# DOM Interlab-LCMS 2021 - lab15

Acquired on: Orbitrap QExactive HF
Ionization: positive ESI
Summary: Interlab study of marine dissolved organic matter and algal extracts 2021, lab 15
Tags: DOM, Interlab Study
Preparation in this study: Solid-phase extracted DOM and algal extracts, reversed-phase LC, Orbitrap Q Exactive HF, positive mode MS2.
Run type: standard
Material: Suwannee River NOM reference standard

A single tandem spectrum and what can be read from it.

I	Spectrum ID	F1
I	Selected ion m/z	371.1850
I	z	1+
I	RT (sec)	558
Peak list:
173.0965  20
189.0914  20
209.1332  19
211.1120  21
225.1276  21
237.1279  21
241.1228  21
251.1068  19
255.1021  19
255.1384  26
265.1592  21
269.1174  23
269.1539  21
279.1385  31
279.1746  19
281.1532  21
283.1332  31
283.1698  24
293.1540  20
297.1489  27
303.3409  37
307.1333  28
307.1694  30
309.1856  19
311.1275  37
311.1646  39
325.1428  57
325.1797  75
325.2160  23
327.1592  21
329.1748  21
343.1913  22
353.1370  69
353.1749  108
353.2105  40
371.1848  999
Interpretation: The ion is C22H27O5+. Estimated probability 0.97.
Peak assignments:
  m/z 173.0965 C12H13O+ loss of C10H14O4
  m/z 189.0914 C12H13O2+ loss of C10H14O3
  m/z 209.1332 C16H17+ loss of C6H10O5
  m/z 211.1120 C15H15O+ loss of C7H12O4
  m/z 225.1276 C16H17O+ loss of C6H10O4
  m/z 237.1279 C17H17O+ loss of C5H10O4
  m/z 241.1228 C16H17O2+ loss of C6H10O3
  m/z 251.1068 C17H15O2+ loss of C5H12O3
  m/z 255.1021 C16H15O3+ loss of C6H12O2
  m/z 255.1384 C17H19O2+ loss of C5H8O3
  m/z 265.1592 C19H21O+ loss of C3H6O4
  m/z 269.1174 C17H17O3+ loss of C5H10O2
  m/z 269.1539 C18H21O2+ loss of C4H6O3
  m/z 279.1385 C19H19O2+ loss of C3H8O3
  m/z 279.1746 C20H23O+ loss of C2H4O4
  m/z 283.1332 C18H19O3+ loss of C4H8O2
  m/z 283.1698 C19H23O2+ loss of C3H4O3
  m/z 293.1540 C20H21O2+ loss of C2H6O3
  m/z 297.1489 C19H21O3+ loss of C3H6O2
  m/z 307.1333 C20H19O3+ loss of C2H8O2
  m/z 307.1694 C21H23O2+ loss of CH2O2 + H2O
  m/z 309.1856 C21H25O2+ loss of CH2O3
  m/z 311.1646 C20H23O3+ loss of C2H4O2
  m/z 327.1592 C20H23O4+ loss of C2H4O
  m/z 343.1913 C21H27O4+ loss of CO
  m/z 353.1749 C22H25O4+ loss of H2O
  m/z 371.1848 C22H27O5+ (precursor)
